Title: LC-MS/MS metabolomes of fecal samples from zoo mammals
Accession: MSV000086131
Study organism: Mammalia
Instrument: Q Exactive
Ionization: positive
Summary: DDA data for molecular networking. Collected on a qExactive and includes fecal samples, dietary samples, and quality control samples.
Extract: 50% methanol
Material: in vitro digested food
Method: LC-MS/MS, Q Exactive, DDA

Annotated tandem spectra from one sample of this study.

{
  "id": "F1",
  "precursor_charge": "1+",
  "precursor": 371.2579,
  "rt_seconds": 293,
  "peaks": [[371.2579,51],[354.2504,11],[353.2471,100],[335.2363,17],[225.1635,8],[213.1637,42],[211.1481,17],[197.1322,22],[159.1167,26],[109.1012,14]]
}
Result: Ion formula C24H35O3+; adduct and structure open. Estimated probability 1.00.
Peak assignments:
  m/z 109.1012 C8H13+
  m/z 159.1167 C12H15+
  m/z 197.1322 C15H17+
  m/z 211.1481 C16H19+
  m/z 213.1637 C16H21+
  m/z 225.1635 C17H21+
  m/z 335.2363 C24H31O+ loss of 2 H2O
  m/z 353.2471 C24H33O2+ loss of H2O
  m/z 371.2579 precursor

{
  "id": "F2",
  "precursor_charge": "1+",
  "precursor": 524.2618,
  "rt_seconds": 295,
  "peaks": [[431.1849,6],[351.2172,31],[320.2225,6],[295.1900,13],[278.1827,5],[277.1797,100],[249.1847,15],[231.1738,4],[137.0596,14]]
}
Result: Unassigned.

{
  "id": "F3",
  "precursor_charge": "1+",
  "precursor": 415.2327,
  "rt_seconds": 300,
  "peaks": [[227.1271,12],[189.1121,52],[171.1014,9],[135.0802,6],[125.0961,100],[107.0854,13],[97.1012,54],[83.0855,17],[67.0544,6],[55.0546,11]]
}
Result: Ion formula C21H35O8+; adduct and structure open. Estimated probability 0.94.
Peak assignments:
  m/z 55.0546 C4H7+
  m/z 67.0544 C5H7+
  m/z 83.0855 C6H11+
  m/z 97.1012 C7H13+
  m/z 107.0854 C8H11+
  m/z 125.0961 C8H13O+
  m/z 135.0802 C9H11O+
  m/z 171.1014 C9H15O3+
  m/z 189.1121 C9H17O4+
  m/z 227.1271 C12H19O4+

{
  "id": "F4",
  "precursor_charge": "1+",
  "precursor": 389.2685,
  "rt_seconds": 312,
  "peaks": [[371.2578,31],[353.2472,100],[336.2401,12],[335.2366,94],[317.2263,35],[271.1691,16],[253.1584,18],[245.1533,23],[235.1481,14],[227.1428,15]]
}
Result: Ion formula C24H37O4+; adduct and structure open. Estimated probability 1.00.
Peak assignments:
  m/z 227.1428 C16H19O+
  m/z 245.1533 C16H21O2+
  m/z 271.1691 C18H23O2+
  m/z 317.2263 C24H29+ loss of H8O4
  m/z 335.2366 C24H31O+ loss of 3 H2O
  m/z 353.2472 C24H33O2+ loss of 2 H2O
  m/z 371.2578 C24H35O3+ loss of H2O

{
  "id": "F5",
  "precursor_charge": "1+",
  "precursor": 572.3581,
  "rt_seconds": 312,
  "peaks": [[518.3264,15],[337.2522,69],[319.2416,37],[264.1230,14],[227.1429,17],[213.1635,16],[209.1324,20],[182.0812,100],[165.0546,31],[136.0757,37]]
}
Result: Tyr-CA, C33H49NO7, [M+H]+, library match (level 2). SMILES CC(CCC(=O)NC(Cc1ccc(O)cc1)C(=O)O)C1CCC2C3C(O)CC4CC(O)CCC4(C)C3CC(O)C12C.
Peak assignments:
  m/z 136.0757 C8H10NO+ tyrosine immonium
  m/z 165.0546 C9H9O3+ from *C(Cc1ccc(O)cc1)C(=O)O
  m/z 182.0812 C9H12NO3+ from *NC(Cc1ccc(O)cc1)C(=O)O
  m/z 209.1324 C16H17+
  m/z 213.1635 C16H21+
  m/z 227.1429 C16H19O+
  m/z 264.1230 C14H18NO4+ from *C(C)CCC(=O)NC(Cc1ccc(O)cc1)C(=O)O
  m/z 319.2416 C24H31+
  m/z 337.2522 C24H33O+
  m/z 518.3264 C33H44NO4+ loss of 3 H2O

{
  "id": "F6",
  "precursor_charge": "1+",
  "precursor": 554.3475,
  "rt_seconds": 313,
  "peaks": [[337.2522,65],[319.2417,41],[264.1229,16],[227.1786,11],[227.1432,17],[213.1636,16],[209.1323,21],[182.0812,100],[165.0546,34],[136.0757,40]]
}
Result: C33H49NO7, seen as [M+H-H2O]+. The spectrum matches Tyr-CA, CC(CCC(=O)NC(Cc1ccc(O)cc1)C(=O)O)C1CCC2C3C(O)CC4CC(O)CCC4(C)C3CC(O)C12C (MSI level 2).
Peak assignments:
  m/z 136.0757 C8H10NO+ tyrosine immonium
  m/z 165.0546 C9H9O3+ from *C(Cc1ccc(O)cc1)C(=O)O
  m/z 182.0812 C9H12NO3+ from *NC(Cc1ccc(O)cc1)C(=O)O
  m/z 209.1323 C16H17+
  m/z 213.1636 C16H21+
  m/z 227.1432 C16H19O+
  m/z 227.1786 C17H23+
  m/z 264.1229 C14H18NO4+ from *C(C)CCC(=O)NC(Cc1ccc(O)cc1)C(=O)O
  m/z 319.2417 C24H31+
  m/z 337.2522 C24H33O+

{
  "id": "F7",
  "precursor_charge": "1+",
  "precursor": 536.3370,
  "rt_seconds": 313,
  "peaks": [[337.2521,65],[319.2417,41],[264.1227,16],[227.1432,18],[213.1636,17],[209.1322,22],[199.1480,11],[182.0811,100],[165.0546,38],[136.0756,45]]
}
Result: [M+H-2H2O]+ of Tyr-CA (C33H49NO7); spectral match. OC1CC2CC(O)CCC2(C)C2CC(O)C3(C)C(C(C)CCC(=O)NC(Cc4ccc(O)cc4)C(=O)O)CCC3C12.
Peak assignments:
  m/z 136.0756 C8H10NO+ tyrosine immonium
  m/z 165.0546 C9H9O3+ from *C(Cc1ccc(O)cc1)C(=O)O
  m/z 182.0811 C9H12NO3+ from *NC(Cc1ccc(O)cc1)C(=O)O
  m/z 199.1480 C15H19+
  m/z 209.1322 C16H17+
  m/z 213.1636 C16H21+
  m/z 227.1432 C16H19O+
  m/z 264.1227 C14H18NO4+ from *C(C)CCC(=O)NC(Cc1ccc(O)cc1)C(=O)O
  m/z 319.2417 C24H31+
  m/z 337.2521 C24H33O+

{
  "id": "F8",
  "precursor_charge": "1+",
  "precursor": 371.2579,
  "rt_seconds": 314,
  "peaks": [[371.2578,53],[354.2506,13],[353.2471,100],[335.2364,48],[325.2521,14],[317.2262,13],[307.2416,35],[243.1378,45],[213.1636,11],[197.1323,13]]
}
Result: Ion formula C24H35O3+; adduct and structure open. Estimated probability 1.00.
Peak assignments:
  m/z 197.1323 C15H17+
  m/z 213.1636 C16H21+
  m/z 243.1378 C16H19O2+
  m/z 307.2416 C23H31+ loss of CH2O2 + H2O
  m/z 317.2262 C24H29+ loss of 3 H2O
  m/z 325.2521 C23H33O+ loss of CH2O2
  m/z 335.2364 C24H31O+ loss of 2 H2O
  m/z 353.2471 C24H33O2+ loss of H2O
  m/z 371.2578 precursor

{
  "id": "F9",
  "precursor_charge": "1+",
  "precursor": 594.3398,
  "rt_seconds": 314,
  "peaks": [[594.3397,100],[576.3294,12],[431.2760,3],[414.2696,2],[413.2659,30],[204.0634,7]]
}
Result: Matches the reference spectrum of Tyr-CA. Formula C33H49NO7, ion [M+Na]+, structure CC(CCC(=O)NC(Cc1ccc(O)cc1)C(=O)O)C1CCC2C3C(O)CC4CC(O)CCC4(C)C3CC(O)C12C.
Peak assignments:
  m/z 204.0634 C9H11NNaO3+
  m/z 413.2659 C24H38NaO4+
  m/z 431.2760 C24H40NaO5+
  m/z 576.3294 C33H47NNaO6+ loss of H2O
  m/z 594.3397 precursor

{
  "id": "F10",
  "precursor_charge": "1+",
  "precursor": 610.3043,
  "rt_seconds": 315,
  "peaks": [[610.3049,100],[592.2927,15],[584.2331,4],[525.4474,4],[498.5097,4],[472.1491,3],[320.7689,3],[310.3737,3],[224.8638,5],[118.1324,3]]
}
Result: No annotation.

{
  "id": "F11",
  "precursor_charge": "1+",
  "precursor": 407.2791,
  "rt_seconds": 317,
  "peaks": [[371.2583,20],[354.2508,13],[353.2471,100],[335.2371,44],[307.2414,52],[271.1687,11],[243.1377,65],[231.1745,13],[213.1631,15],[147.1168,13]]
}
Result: Level 2: 3-alpha-7-beta-12-keto | C24H38O5 | [M+H]+ | CC(CCC(=O)O)C1CCC2C3C(O)CC4CC(O)CCC4(C)C3CC(=O)C12C.
Peak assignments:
  m/z 147.1168 C11H15+
  m/z 213.1631 C16H21+
  m/z 231.1745 C16H23O+
  m/z 307.2414 C23H31+
  m/z 335.2371 C24H31O+ loss of H8O4
  m/z 353.2471 C24H33O2+ loss of 3 H2O
  m/z 371.2583 C24H35O3+ loss of 2 H2O

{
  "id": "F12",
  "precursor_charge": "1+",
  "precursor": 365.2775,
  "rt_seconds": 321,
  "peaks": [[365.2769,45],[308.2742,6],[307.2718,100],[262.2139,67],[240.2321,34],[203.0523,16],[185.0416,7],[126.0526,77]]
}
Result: [M+Na]+ of C19H38N2O3: Lauramidopropyl betaine, CCCCCCCCCCCC(=O)NCCC[N+](C)(C)CC(=O)[O-], or an isomer much like it. Estimated probability 0.94.
Structure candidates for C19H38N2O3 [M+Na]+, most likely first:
  Lauramidopropyl betaine, CCCCCCCCCCCC(=O)NCCC[N+](C)(C)CC(=O)[O-]: 94%
  other: 6%
Peak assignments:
  m/z 126.0526 C4H9NNaO2+
  m/z 240.2321 C15H30NO+
  m/z 262.2139 C15H29NNaO+
  m/z 307.2718 C17H36N2NaO+ loss of C2H2O2
  m/z 365.2769 precursor

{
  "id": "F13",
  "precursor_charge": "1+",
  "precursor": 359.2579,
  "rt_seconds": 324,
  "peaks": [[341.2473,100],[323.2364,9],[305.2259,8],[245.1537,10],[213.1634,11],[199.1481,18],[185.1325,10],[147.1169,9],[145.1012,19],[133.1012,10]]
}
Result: Ion formula C23H35O3+; adduct and structure open. Class: Steroids and steroid derivatives. Estimated probability 1.00.
Peak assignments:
  m/z 133.1012 C10H13+
  m/z 145.1012 C11H13+
  m/z 147.1169 C11H15+
  m/z 185.1325 C14H17+
  m/z 199.1481 C15H19+
  m/z 213.1634 C16H21+
  m/z 245.1537 C16H21O2+
  m/z 305.2259 C23H29+ loss of 3 H2O
  m/z 323.2364 C23H31O+ loss of 2 H2O
  m/z 341.2473 C23H33O2+ loss of H2O

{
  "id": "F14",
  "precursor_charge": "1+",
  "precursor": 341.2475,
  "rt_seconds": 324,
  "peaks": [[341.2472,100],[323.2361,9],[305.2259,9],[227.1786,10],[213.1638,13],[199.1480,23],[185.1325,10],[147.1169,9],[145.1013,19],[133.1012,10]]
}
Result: Ion formula C23H33O2+; adduct and structure open. Estimated probability 0.99. May be an in-source fragment of F13.
Peak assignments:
  m/z 133.1012 C10H13+
  m/z 145.1013 C11H13+
  m/z 147.1169 C11H15+
  m/z 185.1325 C14H17+
  m/z 199.1480 C15H19+
  m/z 213.1638 C16H21+
  m/z 227.1786 C17H23+
  m/z 305.2259 C23H29+ loss of 2 H2O
  m/z 323.2361 C23H31O+ loss of H2O
  m/z 341.2472 precursor

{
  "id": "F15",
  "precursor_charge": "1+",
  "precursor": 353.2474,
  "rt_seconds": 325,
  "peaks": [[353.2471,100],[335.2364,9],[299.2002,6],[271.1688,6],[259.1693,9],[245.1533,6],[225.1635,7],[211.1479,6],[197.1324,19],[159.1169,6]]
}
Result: Ion formula C24H33O2+; adduct and structure open. Possibly formed in the source. Estimated probability 1.00.
Peak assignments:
  m/z 159.1169 C12H15+
  m/z 197.1324 C15H17+
  m/z 211.1479 C16H19+
  m/z 225.1635 C17H21+
  m/z 245.1533 C16H21O2+
  m/z 259.1693 C17H23O2+ loss of C7H10
  m/z 271.1688 C18H23O2+ loss of C6H10
  m/z 299.2002 C20H27O2+ loss of C4H6
  m/z 335.2364 C24H31O+ loss of H2O
  m/z 353.2471 precursor

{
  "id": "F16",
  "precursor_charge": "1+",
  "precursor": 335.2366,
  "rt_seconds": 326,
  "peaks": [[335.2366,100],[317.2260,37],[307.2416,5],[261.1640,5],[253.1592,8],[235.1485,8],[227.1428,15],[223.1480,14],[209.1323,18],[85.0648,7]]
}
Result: Best ion formula, uncertain: C24H31O+. Possibly formed in the source. Estimated probability 0.85.
Peak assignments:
  m/z 85.0648 C5H9O+
  m/z 209.1323 C16H17+
  m/z 223.1480 C17H19+
  m/z 227.1428 C16H19O+
  m/z 235.1485 C18H19+
  m/z 253.1592 C18H21O+ loss of C6H10
  m/z 261.1640 C20H21+ loss of C4H10O
  m/z 307.2416 C23H31+ loss of CO
  m/z 317.2260 C24H29+ loss of H2O
  m/z 335.2366 precursor

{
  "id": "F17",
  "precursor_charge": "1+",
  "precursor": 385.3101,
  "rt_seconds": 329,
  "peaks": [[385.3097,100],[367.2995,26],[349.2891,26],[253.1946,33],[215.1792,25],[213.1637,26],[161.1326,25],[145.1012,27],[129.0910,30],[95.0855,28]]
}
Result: Ion formula C26H41O2+; adduct and structure open. Estimated probability 1.00.
Peak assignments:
  m/z 95.0855 C7H11+
  m/z 129.0910 C7H13O2+
  m/z 145.1012 C11H13+
  m/z 161.1326 C12H17+
  m/z 213.1637 C16H21+
  m/z 215.1792 C16H23+
  m/z 253.1946 C19H25+
  m/z 349.2891 C26H37+ loss of 2 H2O
  m/z 367.2995 C26H39O+ loss of H2O
  m/z 385.3097 precursor

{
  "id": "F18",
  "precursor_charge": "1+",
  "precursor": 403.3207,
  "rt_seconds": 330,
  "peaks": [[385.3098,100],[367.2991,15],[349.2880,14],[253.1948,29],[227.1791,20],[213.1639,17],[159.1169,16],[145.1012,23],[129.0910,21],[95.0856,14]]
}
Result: Ion formula C26H43O3+; adduct and structure open. Estimated probability 1.00.
Peak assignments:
  m/z 95.0856 C7H11+
  m/z 129.0910 C7H13O2+
  m/z 145.1012 C11H13+
  m/z 159.1169 C12H15+
  m/z 213.1639 C16H21+
  m/z 227.1791 C17H23+
  m/z 349.2880 C26H37+ loss of 3 H2O
  m/z 367.2991 C26H39O+ loss of 2 H2O
  m/z 385.3098 C26H41O2+ loss of H2O

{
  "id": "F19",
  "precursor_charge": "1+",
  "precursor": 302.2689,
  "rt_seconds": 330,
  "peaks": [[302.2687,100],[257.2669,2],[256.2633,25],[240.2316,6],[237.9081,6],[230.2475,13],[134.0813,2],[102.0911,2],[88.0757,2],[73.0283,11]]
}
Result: Ion C17H36NO3+, likely [M+H]+ of C17H35NO3; structure open. Estimated probability 0.72.
Peak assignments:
  m/z 73.0283 C3H5O2+
  m/z 88.0757 C4H10NO+
  m/z 102.0911 C5H12NO+
  m/z 134.0813 C5H12NO3+
  m/z 230.2475 C14H32NO+ loss of C3H4O2
  m/z 240.2316 C15H30NO+ loss of C2H6O2
  m/z 256.2633 C16H34NO+ loss of CH2O2
  m/z 302.2687 precursor

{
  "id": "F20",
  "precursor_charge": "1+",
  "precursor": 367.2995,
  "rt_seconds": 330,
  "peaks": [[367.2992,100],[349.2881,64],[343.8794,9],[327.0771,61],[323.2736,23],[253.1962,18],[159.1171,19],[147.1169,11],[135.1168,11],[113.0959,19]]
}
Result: Ion formula C26H39O+; adduct and structure open. Estimated probability 0.97.
Peak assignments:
  m/z 113.0959 C7H13O+
  m/z 135.1168 C10H15+
  m/z 147.1169 C11H15+
  m/z 159.1171 C12H15+
  m/z 323.2736 C24H35+ loss of C2H4O
  m/z 349.2881 C26H37+ loss of H2O
  m/z 367.2992 precursor

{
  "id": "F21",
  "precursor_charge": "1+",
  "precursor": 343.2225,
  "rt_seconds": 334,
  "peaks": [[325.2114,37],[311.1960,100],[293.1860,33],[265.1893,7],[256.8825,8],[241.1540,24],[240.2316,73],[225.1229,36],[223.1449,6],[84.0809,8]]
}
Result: Ion C17H31N2O5+, likely [M+H]+ of C17H30N2O5; structure open. Estimated probability 0.90.
Peak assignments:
  m/z 84.0809 C5H10N+
  m/z 223.1449 C12H19N2O2+
  m/z 225.1229 C11H17N2O3+
  m/z 240.2316 C15H30NO+
  m/z 241.1540 C12H21N2O3+
  m/z 293.1860 C16H25N2O3+ loss of CH6O2
  m/z 311.1960 C16H27N2O4+ loss of CH4O
  m/z 325.2114 C17H29N2O4+ loss of H2O

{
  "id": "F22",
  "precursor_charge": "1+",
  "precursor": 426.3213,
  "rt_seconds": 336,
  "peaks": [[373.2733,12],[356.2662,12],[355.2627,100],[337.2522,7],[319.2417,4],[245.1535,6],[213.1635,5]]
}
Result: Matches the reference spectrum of cholic acid. Formula C24H40O5, ion [M+NH4]+, structure CC(CCC(=O)O)C1CCC2C3C(O)CC4CC(O)CCC4(C)C3CC(O)C12C.
Peak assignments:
  m/z 213.1635 C16H21+
  m/z 337.2522 C24H33O+ loss of H11NO4
  m/z 355.2627 C24H35O2+ loss of H9NO3
  m/z 373.2733 C24H37O3+ loss of 2 H2O + NH3

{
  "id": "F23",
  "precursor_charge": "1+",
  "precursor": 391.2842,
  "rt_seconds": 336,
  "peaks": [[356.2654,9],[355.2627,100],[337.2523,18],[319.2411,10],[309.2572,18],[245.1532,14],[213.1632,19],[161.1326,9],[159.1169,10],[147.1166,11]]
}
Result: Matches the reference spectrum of cholic acid. Formula C24H40O5, ion [M+H-H2O]+, structure CC(CCC(=O)O)C1CCC2C3C(O)CC4CC(O)CCC4(C)C3CC(O)C12C. Ambiguous: 6a,12a-Dihydroxylithocholic acid (CC(CCC(=O)O)C1CCC2C3CC(O)C4CC(O)CCC4(C)C3CC(O)C12C) fits too.
Peak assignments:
  m/z 147.1166 C11H15+
  m/z 159.1169 C12H15+
  m/z 161.1326 C12H17+
  m/z 213.1632 C16H21+
  m/z 245.1532 C16H21O2+
  m/z 309.2572 C23H33+ loss of CH6O4
  m/z 319.2411 C24H31+ loss of H8O4
  m/z 337.2523 C24H33O+ loss of 3 H2O
  m/z 355.2627 C24H35O2+ loss of 2 H2O

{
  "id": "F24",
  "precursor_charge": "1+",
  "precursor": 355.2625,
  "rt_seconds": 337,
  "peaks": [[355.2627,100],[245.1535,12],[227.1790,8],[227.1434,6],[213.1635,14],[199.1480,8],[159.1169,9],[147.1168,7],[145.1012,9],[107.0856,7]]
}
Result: Ion formula C24H35O2+; adduct and structure open. Estimated probability 1.00. Co-elutes with F22, which gives this ion as a fragment: possibly formed in the source.
Peak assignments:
  m/z 107.0856 C8H11+
  m/z 145.1012 C11H13+
  m/z 147.1168 C11H15+
  m/z 159.1169 C12H15+
  m/z 199.1480 C15H19+
  m/z 213.1635 C16H21+
  m/z 227.1434 C16H19O+
  m/z 227.1790 C17H23+
  m/z 245.1535 C16H21O2+
  m/z 355.2627 precursor

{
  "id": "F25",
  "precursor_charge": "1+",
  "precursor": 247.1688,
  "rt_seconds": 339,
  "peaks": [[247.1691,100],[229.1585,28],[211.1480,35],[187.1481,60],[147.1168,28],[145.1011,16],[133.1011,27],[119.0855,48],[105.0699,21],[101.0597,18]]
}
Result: Ion formula C16H23O2+; adduct and structure open. Estimated probability 1.00.
Peak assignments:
  m/z 101.0597 C5H9O2+
  m/z 105.0699 C8H9+
  m/z 119.0855 C9H11+
  m/z 133.1011 C10H13+
  m/z 145.1011 C11H13+
  m/z 147.1168 C11H15+
  m/z 187.1481 C14H19+ loss of C2H4O2
  m/z 211.1480 C16H19+ loss of 2 H2O
  m/z 229.1585 C16H21O+ loss of H2O
  m/z 247.1691 precursor

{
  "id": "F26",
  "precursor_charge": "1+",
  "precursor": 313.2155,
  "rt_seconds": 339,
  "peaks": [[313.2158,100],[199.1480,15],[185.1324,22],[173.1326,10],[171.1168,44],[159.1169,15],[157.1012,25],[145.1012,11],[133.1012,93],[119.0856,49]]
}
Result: Best ion formula, uncertain: C21H29O2+. Estimated probability 0.81.
Peak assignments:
  m/z 119.0856 C9H11+
  m/z 133.1012 C10H13+
  m/z 145.1012 C11H13+
  m/z 157.1012 C12H13+
  m/z 159.1169 C12H15+
  m/z 171.1168 C13H15+
  m/z 173.1326 C13H17+
  m/z 185.1324 C14H17+
  m/z 199.1480 C15H19+
  m/z 313.2158 precursor

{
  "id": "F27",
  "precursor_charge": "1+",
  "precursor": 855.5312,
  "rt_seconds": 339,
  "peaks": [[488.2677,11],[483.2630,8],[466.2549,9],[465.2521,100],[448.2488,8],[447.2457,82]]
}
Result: No confident match or formula.

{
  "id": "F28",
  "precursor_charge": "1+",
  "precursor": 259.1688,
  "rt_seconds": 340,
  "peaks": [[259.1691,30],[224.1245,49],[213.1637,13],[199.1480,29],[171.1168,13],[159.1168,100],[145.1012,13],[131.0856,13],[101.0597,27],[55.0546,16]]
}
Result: Ion formula C17H23O2+; adduct and structure open. Estimated probability 0.99.
Peak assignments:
  m/z 55.0546 C4H7+
  m/z 101.0597 C5H9O2+
  m/z 131.0856 C10H11+
  m/z 145.1012 C11H13+
  m/z 159.1168 C12H15+
  m/z 171.1168 C13H15+ loss of C4H8O2
  m/z 199.1480 C15H19+ loss of C2H4O2
  m/z 213.1637 C16H21+ loss of CH2O2
  m/z 259.1691 precursor

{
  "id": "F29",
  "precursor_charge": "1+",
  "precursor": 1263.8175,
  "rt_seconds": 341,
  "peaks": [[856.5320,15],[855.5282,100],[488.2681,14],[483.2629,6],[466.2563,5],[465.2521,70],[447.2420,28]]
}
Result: Not annotated.

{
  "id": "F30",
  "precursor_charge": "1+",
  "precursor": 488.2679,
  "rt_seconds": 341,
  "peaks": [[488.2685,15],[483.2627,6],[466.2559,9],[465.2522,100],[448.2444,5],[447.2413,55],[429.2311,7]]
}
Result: Not annotated.

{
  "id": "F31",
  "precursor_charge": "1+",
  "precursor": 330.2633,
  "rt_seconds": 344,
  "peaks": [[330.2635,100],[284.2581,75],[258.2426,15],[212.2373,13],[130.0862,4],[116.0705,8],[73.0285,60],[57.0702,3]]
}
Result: Ion formula C18H36NO4+; adduct and structure open. Class: Carboxylic acids and derivatives. Estimated probability 0.96.
Peak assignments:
  m/z 57.0702 C4H9+
  m/z 73.0285 C3H5O2+
  m/z 116.0705 C5H10NO2+
  m/z 130.0862 C6H12NO2+
  m/z 212.2373 C14H30N+
  m/z 258.2426 C15H32NO2+ loss of C3H4O2
  m/z 284.2581 C17H34NO2+ loss of CH2O2
  m/z 330.2635 precursor

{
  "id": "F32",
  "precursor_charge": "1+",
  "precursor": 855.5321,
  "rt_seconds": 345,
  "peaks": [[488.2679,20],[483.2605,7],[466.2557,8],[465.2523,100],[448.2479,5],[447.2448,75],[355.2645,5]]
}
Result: Not annotated.

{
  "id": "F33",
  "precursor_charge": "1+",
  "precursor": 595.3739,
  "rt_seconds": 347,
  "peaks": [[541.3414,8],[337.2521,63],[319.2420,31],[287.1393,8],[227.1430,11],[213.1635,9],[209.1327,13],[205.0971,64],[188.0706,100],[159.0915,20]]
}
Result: [M+H]+ of Trp-CA (C35H50N2O6); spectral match. CC(CCC(=O)NC(Cc1c[nH]c2ccccc12)C(=O)O)C1CCC2C3C(O)CC4CC(O)CCC4(C)C3CC(O)C12C.
Peak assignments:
  m/z 159.0915 C10H11N2+ tryptophan immonium
  m/z 188.0706 C11H10NO2+ from *C(Cc1c[nH]c2ccccc12)C(=O)O
  m/z 205.0971 C11H13N2O2+ from *NC(Cc1c[nH]c2ccccc12)C(=O)O
  m/z 209.1327 C16H17+
  m/z 213.1635 C16H21+
  m/z 227.1430 C16H19O+
  m/z 287.1393 C16H19N2O3+ from *C(C)CCC(=O)NC(Cc1c[nH]c2ccccc12)C(=O)O
  m/z 319.2420 C24H31+
  m/z 337.2521 C24H33O+
  m/z 541.3414 C35H45N2O3+ loss of 3 H2O

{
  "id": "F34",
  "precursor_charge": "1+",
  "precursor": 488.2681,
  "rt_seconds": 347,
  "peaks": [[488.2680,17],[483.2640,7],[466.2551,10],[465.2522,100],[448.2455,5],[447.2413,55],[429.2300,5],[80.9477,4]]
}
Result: Not annotated.

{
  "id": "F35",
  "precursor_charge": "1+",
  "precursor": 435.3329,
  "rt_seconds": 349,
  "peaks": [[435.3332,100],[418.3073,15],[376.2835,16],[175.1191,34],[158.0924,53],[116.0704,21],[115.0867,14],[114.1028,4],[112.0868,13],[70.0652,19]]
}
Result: Ion C24H43N4O3+, likely [M+H]+ of C24H42N4O3; structure open. Estimated probability 0.97.
Peak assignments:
  m/z 70.0652 C4H8N+
  m/z 112.0868 C5H10N3+
  m/z 114.1028 C5H12N3+
  m/z 115.0867 C5H11N2O+
  m/z 116.0704 C5H10NO2+
  m/z 158.0924 C6H12N3O2+
  m/z 175.1191 C6H15N4O2+
  m/z 418.3073 C24H40N3O3+ loss of NH3
  m/z 435.3332 precursor

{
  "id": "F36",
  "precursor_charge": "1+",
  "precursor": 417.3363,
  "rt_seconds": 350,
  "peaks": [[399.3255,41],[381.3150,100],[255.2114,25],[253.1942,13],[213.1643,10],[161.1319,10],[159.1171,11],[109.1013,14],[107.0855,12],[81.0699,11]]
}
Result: Ion formula C27H45O3+; adduct and structure open. Estimated probability 1.00.
Peak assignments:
  m/z 81.0699 C6H9+
  m/z 107.0855 C8H11+
  m/z 109.1013 C8H13+
  m/z 159.1171 C12H15+
  m/z 161.1319 C12H17+
  m/z 213.1643 C16H21+
  m/z 255.2114 C19H27+
  m/z 381.3150 C27H41O+ loss of 2 H2O
  m/z 399.3255 C27H43O2+ loss of H2O

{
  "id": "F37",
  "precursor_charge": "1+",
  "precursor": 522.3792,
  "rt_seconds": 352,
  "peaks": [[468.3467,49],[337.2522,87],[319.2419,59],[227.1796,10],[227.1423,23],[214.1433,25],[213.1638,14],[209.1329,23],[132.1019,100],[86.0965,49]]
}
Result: [M+H]+ of C30H51NO6: Leucocholic acid, CC(C)CC(NC(=O)CCC(C)C1CCC2C3C(O)CC4CC(O)CCC4(C)C3CC(O)C12C)C(=O)O, or an isomer much like it. Estimated probability 0.96.
Structure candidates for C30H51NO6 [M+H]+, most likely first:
  Leucocholic acid, CC(C)CC(NC(=O)CCC(C)C1CCC2C3C(O)CC4CC(O)CCC4(C)C3CC(O)C12C)C(=O)O: 8%
  Ile-CA, CCC(C)C(NC(=O)CCC(C)C1CCC2C3C(O)CC4CC(O)CCC4(C)C3CC(O)C12C)C(=O)O: 6%
  CC(CCC(=O)NCCCCCC(=O)O)C1CCC2C3C(O)CC4CC(O)CCC4(C)C3CC(O)C12C: 6%
  CCC(C)C(NC(=O)CCC(C)C1CCC2C3CC(O)C4CC(O)CCC4(C)C3CC(O)C12C)C(=O)O: 3%
  COC(=O)C(NC(=O)CCC(C)C1CCC2C3C(O)CC4CC(O)CCC4(C)C3CC(O)C12C)C(C)C: 3%
  other: 74%
Peak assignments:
  m/z 86.0965 C5H12N+
  m/z 132.1019 C6H14NO2+
  m/z 209.1329 C16H17+
  m/z 213.1638 C16H21+
  m/z 214.1433 C11H20NO3+
  m/z 227.1423 C16H19O+
  m/z 227.1796 C17H23+
  m/z 468.3467 C30H46NO3+ loss of 3 H2O

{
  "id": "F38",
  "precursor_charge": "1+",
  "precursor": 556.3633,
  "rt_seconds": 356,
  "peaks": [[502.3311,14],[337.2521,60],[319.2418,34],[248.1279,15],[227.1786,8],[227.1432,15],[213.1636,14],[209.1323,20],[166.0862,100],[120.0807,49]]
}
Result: [M+H]+, C33H49NO6, CC(CCC(=O)NC(Cc1ccccc1)C(=O)O)C1CCC2C3C(O)CC4CC(O)CCC4(C)C3CC(O)C12C, Phe-CA [level 2].
Peak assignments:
  m/z 120.0807 C8H10N+ phenylalanine immonium
  m/z 166.0862 C9H12NO2+ from *NC(Cc1ccccc1)C(=O)O
  m/z 209.1323 C16H17+
  m/z 213.1636 C16H21+
  m/z 227.1432 C16H19O+
  m/z 227.1786 C17H23+
  m/z 248.1279 C14H18NO3+ from *C(C)CCC(=O)NC(Cc1ccccc1)C(=O)O
  m/z 319.2418 C24H31+
  m/z 337.2521 C24H33O+
  m/z 502.3311 C33H44NO3+ loss of 3 H2O
